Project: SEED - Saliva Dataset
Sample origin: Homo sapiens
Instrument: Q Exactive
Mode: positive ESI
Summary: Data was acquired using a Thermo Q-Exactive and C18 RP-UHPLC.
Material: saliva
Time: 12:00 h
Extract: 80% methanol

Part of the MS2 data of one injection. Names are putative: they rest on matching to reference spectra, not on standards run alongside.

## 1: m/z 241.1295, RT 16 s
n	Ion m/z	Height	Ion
1	96.068	6.8
2	109.076	62.5	C6H9N2+
3	112.896	15.2
4	124.087	9.9	C6H10N3+
5	126.103	27.5	C6H12N3+
6	150.103	6.3	C8H12N3+ (C2H5NO3 lost)
7	153.066	15.9	C7H9N2O2+ (piece *C(Cc1cncn1C)C(=O)O)
8	168.113	8.3	C8H14N3O+ (C2H3NO2 lost)
9	170.092	46.7	C7H12N3O2+ (piece *NC(Cc1cncn1C)C(=O)O)
10	180.113	7.2	C9H14N3O+ (CH3NO2 lost)
11	197.140	10.2	C9H17N4O+ (CO2 lost)
12	212.103	4.3	C9H14N3O3+ (CH3N lost)
13	224.104	11.3	C10H14N3O3+ (NH3 lost)
14	241.130	100.0	C10H17N4O3+ (precursor)
Interpretation: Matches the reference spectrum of Anserine. Formula C10H16N4O3, ion [M+H]+, structure Cn1cncc1CC(NC(=O)CCN)C(=O)O. Isomers are not excluded. Compound class: Organic acids and derivatives / Peptidomimetics.

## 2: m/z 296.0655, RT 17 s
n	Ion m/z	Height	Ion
1	70.065	3.8
2	86.097	14.4	C5H12N+
3	104.107	100.0	C5H14NO+ choline
4	116.071	3.9
5	236.993	28.3	C5H11KO6P+ (piece *CCOP(=O)([O-])OCC(O)CO)
6	296.066	26.7	C8H20KNO6P+ (precursor)
Interpretation: [M+K]+ of C8H20NO6P: Glycero-3-phosphocholine, C[N+](C)(C)CCOP(=O)([O-])OCC(O)CO. Class: Glycerophospholipids.
Possible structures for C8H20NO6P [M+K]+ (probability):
0.94 Glycero-3-phosphocholine, C[N+](C)(C)CCOP(=O)([O-])OCC(O)CO
0.06 other

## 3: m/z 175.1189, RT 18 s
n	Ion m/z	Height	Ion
1	56.965	19.5
2	60.056	62.0
3	70.065	100.0	C4H8N+
4	84.045	21.9	C4H6NO+ (C2H9N3O lost)
5	84.960	30.4
6	88.039	67.5	C3H6NO2+ (C3H9N3 lost)
7	100.991	20.9
8	112.076	14.1
9	116.071	65.7	C5H10NO2+ (CH5N3 lost)
10	119.002	13.9
11	130.097	23.4	C5H12N3O+ (CH3NO lost)
12	158.093	18.2	C6H12N3O2+ (NH3 lost)
13	165.007	17.1
14	175.119	70.6	C6H15N4O2+ (precursor)
Interpretation: Ion formula C6H15N4O2+; adduct and structure open. Possibly formed in the source.

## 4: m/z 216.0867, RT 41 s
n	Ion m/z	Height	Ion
1	70.065	8.2	C4H8N+
2	82.065	8.5	C5H8N+
3	84.960	20.0
4	98.060	5.3	C5H8NO+
5	110.060	17.7	C6H8NO+
6	126.091	22.4	C7H12NO+ (C2H2O4 lost)
7	128.071	16.9	C6H10NO2+ (C3H4O3 lost)
8	129.055	7.3	C6H9O3+ (C3H5NO2 lost)
9	152.071	100.0	C8H10NO2+ (CH2O2 + H2O lost)
10	170.081	43.5	C8H12NO3+ (CH2O2 lost)
11	180.066	34.9	C9H10NO3+ (2 H2O lost)
12	185.078	9.3
13	198.076	26.9	C9H12NO4+ (H2O lost)
14	216.087	14.0	C9H14NO5+ (precursor)
Interpretation: Ion C9H14NO5+, likely [M+H]+ of C9H13NO5; structure open. Class: Carboxylic acids and derivatives.

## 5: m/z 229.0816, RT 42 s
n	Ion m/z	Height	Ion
1	70.065	16.3	C4H8N+
2	86.097	11.0
3	88.039	25.3	C3H6NO2+
4	96.081	3.3
5	111.092	8.9	C6H11N2+
6	114.055	14.9	C5H8NO2+
7	116.071	19.3	C5H10NO2+
8	138.078	3.2
9	139.087	100.0	C7H11N2O+ (C2H2O4 lost)
10	140.071	3.3
11	140.090	3.9
12	142.050	31.2	C6H8NO3+ (C3H5NO2 lost)
13	183.077	27.1	C8H11N2O3+ (CH2O2 lost)
14	229.082	38.9	C9H13N2O5+ (precursor)
Interpretation: Ion formula C9H13N2O5+; adduct and structure open. Class: Carboxylic acids and derivatives.

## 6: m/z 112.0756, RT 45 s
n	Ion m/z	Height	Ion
1	67.055	3.5
2	70.065	21.7	C4H8N+ (C2H2O lost)
3	70.942	11.6
4	71.049	100.0	C4H7O+ (C2H3N lost)
5	71.930	6.8
6	88.952	3.9
7	95.013	10.0
8	112.076	80.6	C6H10NO+ (precursor)
Interpretation: Ion formula C6H10NO+; adduct and structure open.

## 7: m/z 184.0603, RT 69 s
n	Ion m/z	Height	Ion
1	97.028	6.0	C5H5O2+ (C3H5NO2 lost)
2	113.023	3.5
3	125.023	22.9	C6H5O3+ (C2H5NO lost)
4	138.055	100.0	C7H8NO2+ (CH2O2 lost)
5	138.091	7.1
6	165.055	19.5
7	165.103	3.2
8	166.058	7.3
Interpretation: Ion C8H10NO4+, likely [M+H]+ of C8H9NO4; structure open.

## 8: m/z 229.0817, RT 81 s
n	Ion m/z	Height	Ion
1	84.960	3.1
2	88.039	6.9	C3H6NO2+
3	96.081	11.1	C6H10N+
4	111.092	10.6	C6H11N2+
5	114.055	3.5
6	138.079	6.1
7	139.087	100.0	C7H11N2O+ (C2H2O4 lost)
8	140.070	3.2
9	142.050	8.9	C6H8NO3+ (C3H5NO2 lost)
10	183.076	51.7	C8H11N2O3+ (CH2O2 lost)
11	229.082	21.0	C9H13N2O5+ (precursor)
Interpretation: Ion formula C9H13N2O5+; adduct and structure open. Class: Carboxylic acids and derivatives.

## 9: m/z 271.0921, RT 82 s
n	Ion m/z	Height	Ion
1	70.065	5.2	C4H8N+
2	88.039	4.8	C3H6NO2+
3	139.087	46.1	C7H11N2O+
4	142.050	5.3	C6H8NO3+
5	163.087	4.3	C9H11N2O+
6	183.077	44.6	C8H11N2O3+ (C3H4O3 lost)
7	211.071	3.4
8	212.055	3.9
9	229.082	100.0	C9H13N2O5+ (C2H2O lost)
10	230.086	5.9
11	271.092	5.5	C11H15N2O6+ (precursor)
Interpretation: Ion C11H15N2O6+, likely [M+H]+ of C11H14N2O6; structure open. Class: Carboxylic acids and derivatives.

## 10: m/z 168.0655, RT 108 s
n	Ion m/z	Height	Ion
1	84.960	5.2
2	108.081	12.5
3	109.029	5.6	C6H5O2+ (C2H5NO lost)
4	116.966	17.9
5	121.076	5.4
6	122.060	43.7	C7H8NO+ (CH2O2 lost)
7	123.081	4.9
8	123.091	19.2
9	126.032	5.3
10	139.982	5.5
11	141.055	39.1	C7H9O3+ (HCN lost)
12	150.055	76.9	C8H8NO2+ (H2O lost)
13	150.092	6.3
14	168.065	100.0	C8H10NO3+ (precursor)
Interpretation: Ion C8H10NO3+, likely [M+H]+ of C8H9NO3; structure open.

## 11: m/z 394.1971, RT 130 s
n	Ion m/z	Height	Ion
1	56.940	3.5
2	70.065	47.6	C4H8N+
3	86.097	83.5	C5H12N+
4	109.936	4.2
5	120.081	100.0	C8H10N+
6	233.165	79.4	C14H21N2O+
7	321.155	4.2
Interpretation: Ion C19H28N3O6+, likely [M+H]+ of C19H27N3O6; structure open. Class: Carboxylic acids and derivatives.
Possible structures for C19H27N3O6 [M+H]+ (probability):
0.51 Ile-Phe-Asp, CCC(C)C(N)C(=O)NC(Cc1ccccc1)C(=O)NC(CC(=O)O)C(=O)O
0.09 Leu-Phe-Asp, CC(C)CC(N)C(=O)NC(Cc1ccccc1)C(=O)NC(CC(=O)O)C(=O)O
0.40 other

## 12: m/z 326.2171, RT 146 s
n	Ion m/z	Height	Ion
1	70.066	7.4
2	75.993	6.7
3	87.044	100.0	C4H7O2+
4	89.060	8.3	C4H9O2+
5	103.039	8.7	C4H7O3+
6	133.086	7.2	C6H13O3+
7	140.069	7.5
8	281.159	10.5	C12H25O7+ (C2H7N lost)
Interpretation: Ion C14H32NO7+, likely [M+NH4]+ of C14H28O7; structure open.
Possible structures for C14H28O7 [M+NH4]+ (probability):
0.25 CCOCCOCCOCCOCCOCCOC(C)=O
0.75 other

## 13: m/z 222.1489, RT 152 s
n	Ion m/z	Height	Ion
1	84.960	4.4
2	125.060	2.8
3	139.039	3.0
4	176.144	13.0	C12H18N+ (CH2O2 lost)
5	196.889	3.0
6	204.139	91.3	C13H18NO+ (H2O lost)
7	205.143	3.2
8	218.838	2.9
9	222.149	100.0	C13H20NO2+ (precursor)
Interpretation: Ion formula C13H20NO2+; adduct and structure open.

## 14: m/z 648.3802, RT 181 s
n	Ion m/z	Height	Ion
1	69.034	7.6	C4H5O+
2	70.065	15.1
3	87.044	35.5	C4H7O2+
4	89.060	100.0	C4H9O2+
5	99.044	41.5	C5H7O2+
6	111.044	15.1	C6H7O2+
7	125.060	5.7	C7H9O2+
8	131.071	6.8	C6H11O3+
9	133.086	61.9	C6H13O3+
10	155.070	14.9	C8H11O3+
11	177.113	8.2	C8H17O4+
12	209.048	4.3
13	255.755	4.3
14	383.897	5.1
Interpretation: Ion C28H58NO15+, likely [M+NH4]+ of C28H54O15; structure open.
Possible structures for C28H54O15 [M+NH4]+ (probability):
0.14 OCCOCCOCCOCCOCCOCCOC1COC2C(OCCOCCOCCOCCOCCO)COC12 (in silico)
0.86 other

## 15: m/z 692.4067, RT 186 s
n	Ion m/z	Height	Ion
1	70.065	25.5
2	87.044	28.9	C4H7O2+
3	89.060	100.0	C4H9O2+
4	90.043	5.3
5	99.044	22.2	C5H7O2+
6	111.044	8.8	C6H7O2+
7	133.086	56.4	C6H13O3+
8	155.070	9.1	C8H11O3+
9	177.111	5.1	C8H17O4+
10	385.978	5.9
11	630.753	6.3
Interpretation: Ion formula C30H62NO16+; adduct and structure open.

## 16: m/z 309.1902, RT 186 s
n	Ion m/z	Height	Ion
1	59.050	5.0	C3H7O+
2	87.044	100.0	C4H7O2+
3	89.060	10.6	C4H9O2+
4	101.060	23.3	C5H9O2+
Interpretation: Best ion formula, uncertain: C14H29O7+. Another ion of the same compound would help confirm this.

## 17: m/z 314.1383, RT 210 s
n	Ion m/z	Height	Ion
1	64.885	3.1
2	73.034	3.4
3	79.036	3.4
4	121.065	28.1	C8H9O+
5	145.029	25.3	C9H5O2+
6	177.055	100.0	C10H9O3+
7	314.139	14.5	C18H20NO4+ (precursor)
Interpretation: Ion formula C18H20NO4+; adduct and structure open.

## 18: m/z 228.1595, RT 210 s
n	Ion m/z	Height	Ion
1	70.065	36.5	C4H8N+
2	84.081	1.9	C5H10N+
3	88.076	10.8	C4H10NO+
4	95.086	15.2	C7H11+
5	98.060	31.3	C5H8NO+
6	108.082	2.6	C7H10N+
7	109.101	2.0	C8H13+
8	114.055	11.7	C5H8NO2+
9	123.080	2.5	C8H11O+
10	150.128	6.8	C10H16N+ (C2H6O3 lost)
11	182.155	2.1	C11H20NO+ (CH2O2 lost)
12	192.138	3.5	C12H18NO+ (2 H2O lost)
13	210.149	28.9	C12H20NO2+ (H2O lost)
14	228.159	100.0	C12H22NO3+ (precursor)
Interpretation: Ion formula C12H22NO3+; adduct and structure open.

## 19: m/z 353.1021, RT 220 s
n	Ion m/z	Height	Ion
1	135.044	12.7	C8H7O2+
2	137.023	28.4
3	151.039	74.8	C8H7O3+
4	185.060	100.0	C12H9O2+
5	186.067	18.0
6	187.075	15.0	C12H11O2+
7	247.076	10.1	C17H11O2+
8	263.070	8.7	C17H11O3+ (C3H6O3 lost)
9	277.085	16.0	C18H13O3+ (C2H4O3 lost)
10	293.080	21.1	C18H13O4+ (C2H4O2 lost)
11	305.080	26.6	C19H13O4+ (CH4O2 lost)
12	323.092	10.8	C19H15O5+ (CH2O lost)
13	335.091	24.9	C20H15O5+ (H2O lost)
14	353.101	10.7	C20H17O6+ (precursor)
Interpretation: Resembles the [M+H-H2O]+ spectrum of Sesamin (c1cc2c(cc1C1OCC3C(c4ccc5c(c4)OCO5)OCC13)OCO2, m/z 337.1071); the precursor differs by +O. Ion formula C20H17O6+. The link is tentative.

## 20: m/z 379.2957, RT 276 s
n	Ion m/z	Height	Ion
1	67.055	5.9	C5H7+
2	72.081	56.5	C4H10N+
3	81.070	10.6	C6H9+
4	147.080	5.4	C10H11O+
5	151.076	4.8	C9H11O2+
6	163.076	8.6	C10H11O2+
7	199.112	4.6	C14H15O+
8	227.180	5.0
9	245.190	9.8	C17H25O+
10	290.211	8.9	C18H28NO2+ (C4H11NO lost)
11	344.258	49.3	C22H34NO2+ (H2O + NH3 lost)
12	361.286	100.0	C22H37N2O2+ (H2O lost)
13	362.290	4.8
14	379.297	27.5	C22H39N2O3+ (precursor)
Interpretation: Ion C22H39N2O3+, likely [M+H]+ of C22H38N2O3; structure open.

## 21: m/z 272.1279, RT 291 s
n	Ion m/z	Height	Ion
1	84.960	7.2
2	98.060	7.8	C5H8NO+
3	135.044	31.1	C8H7O2+
4	143.049	6.2	C10H7O+
5	171.044	6.1	C11H7O2+
6	173.060	6.6	C11H9O2+ (C5H9NO lost)
7	201.055	100.0	C12H9O3+ (C4H9N lost)
8	202.058	7.6
9	272.128	65.4	C16H18NO3+ (precursor)
Interpretation: Level 3: C16H17NO3 | [M+H]+ | Piperyline or isomer | O=C(C=CC=Cc1ccc2c(c1)OCO2)N1CCCC1. Class: Benzodioxoles.

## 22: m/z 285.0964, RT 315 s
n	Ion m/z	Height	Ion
1	69.034	7.4	C4H5O+
2	81.034	23.3	C5H5O+
3	84.081	4.8
4	95.049	4.5	C6H7O+
5	99.044	4.9	C5H7O2+
6	109.028	26.2	C6H5O2+
7	112.076	5.7
8	127.039	7.1	C6H7O3+
9	135.044	20.0	C8H7O2+
10	141.055	4.9	C7H9O3+
11	171.045	5.1	C11H7O2+
12	201.054	100.0	C12H9O3+ (CH8O4 lost)
13	205.818	4.0
14	285.098	4.5	C13H17O7+ (precursor)
Interpretation: Best ion formula, uncertain: C13H17O7+. Another ion of the same compound would help confirm this.

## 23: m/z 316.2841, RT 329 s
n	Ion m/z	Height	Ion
1	60.045	100.0	C2H6NO+
2	69.070	5.3	C5H9+
3	71.049	4.5	C4H7O+
4	81.034	13.9	C5H5O+
5	81.070	6.4	C6H9+
6	85.028	4.9	C4H5O2+
7	95.086	4.9	C7H11+
8	109.028	23.1
9	111.044	7.2	C6H7O2+
10	113.060	4.9	C6H9O2+
11	141.055	18.2
12	280.263	6.9	C18H34NO+ (2 H2O lost)
13	298.274	13.8	C18H36NO2+ (H2O lost)
14	316.284	41.2	C18H38NO3+ (precursor)
Interpretation: Ion C18H38NO3+, likely [M+H]+ of C18H37NO3; structure open.

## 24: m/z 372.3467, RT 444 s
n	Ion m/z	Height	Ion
1	57.977	5.4
2	70.066	11.5	C4H8N+
3	80.948	7.3
4	88.076	100.0	C4H10NO+
5	106.086	27.1	C4H12NO2+
6	146.143	6.5
7	146.812	5.6
8	207.869	6.5
9	311.294	27.5	C20H39O2+ (C2H7NO lost)
10	372.347	34.9	C22H46NO3+ (precursor)
Interpretation: Ion C22H46NO3+, likely [M+H]+ of C22H45NO3; structure open.
Possible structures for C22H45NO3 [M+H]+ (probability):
0.28 N,N-bis(2-hydroxyethyl)octadecanamide, CCCCCCCCCCCCCCCCCC(=O)N(CCO)CCO
0.24 2-(2-hydroxyethylamino)ethyl octadecanoate, CCCCCCCCCCCCCCCCCC(=O)OCCNCCO
0.48 other

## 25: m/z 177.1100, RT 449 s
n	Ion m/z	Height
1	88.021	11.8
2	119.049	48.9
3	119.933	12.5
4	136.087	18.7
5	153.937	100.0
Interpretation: Not annotated.

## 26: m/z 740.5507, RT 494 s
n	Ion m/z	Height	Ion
1	89.060	29.1	C4H9O2+
2	133.085	10.5	C6H13O3+
3	177.814	5.1
4	298.213	5.4
5	309.279	100.0	C20H37O2+
6	310.284	8.4
7	381.764	5.9
8	444.375	6.5
9	702.479	6.7
Interpretation: Ion C38H78NO12+, likely [M+NH4]+ of C38H74O12; structure open. Class: Fatty Acyls.
Possible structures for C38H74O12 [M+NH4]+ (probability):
0.22 CCCCCCCCC=CCCCCCCCC(=O)OCCOCCOCCOCCOCCOCCOCCOCCOCCOCCO (in silico)
0.78 other

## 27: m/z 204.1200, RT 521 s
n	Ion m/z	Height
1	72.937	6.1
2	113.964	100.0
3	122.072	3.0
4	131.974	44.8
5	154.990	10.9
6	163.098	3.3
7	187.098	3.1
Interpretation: No confident match or formula.

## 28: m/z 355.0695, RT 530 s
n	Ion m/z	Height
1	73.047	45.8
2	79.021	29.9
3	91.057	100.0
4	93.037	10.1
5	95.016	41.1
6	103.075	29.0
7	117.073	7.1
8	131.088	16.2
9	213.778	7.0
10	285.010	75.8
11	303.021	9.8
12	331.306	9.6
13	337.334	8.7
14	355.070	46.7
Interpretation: Not annotated.

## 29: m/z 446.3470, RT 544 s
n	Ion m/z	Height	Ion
1	57.070	40.5	C4H9+
2	71.086	43.5	C5H11+
3	81.070	26.0	C6H9+
4	83.086	23.0	C6H11+
5	85.101	30.8	C6H13+
6	89.060	24.5
7	95.086	47.1	C7H11+
8	97.101	29.6	C7H13+
9	109.101	25.7	C8H13+
10	111.117	14.2	C8H15+
11	123.117	18.7	C9H15+
12	137.133	10.9	C10H17+
13	145.050	12.4	C6H9O4+
14	267.268	100.0	C18H35O+
Interpretation: Ion C24H48NO6+, likely [M+NH4]+ of C24H44O6; structure open. Class: Carboxylic acids and derivatives.
Possible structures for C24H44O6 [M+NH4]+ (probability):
0.48 Stearolac, CCCCCCCCCCCCCCCCCC(=O)OC(C)C(=O)OC(C)C(=O)O
0.18 2-[2-(16-methylheptadecanoyloxy)propanoyloxy]propanoic acid, CC(C)CCCCCCCCCCCCCCC(=O)OC(C)C(=O)OC(C)C(=O)O
0.06 2-(2-hydroxypropanoyloxy)propanoyl octadecanoate, CCCCCCCCCCCCCCCCCC(=O)OC(=O)C(C)OC(=O)C(C)O
0.04 2-(2-hydroxypropanoyloxy)-2-methyl-3-oxoicosanoic acid, CCCCCCCCCCCCCCCCCC(=O)C(C)(OC(=O)C(C)O)C(=O)O
0.24 other
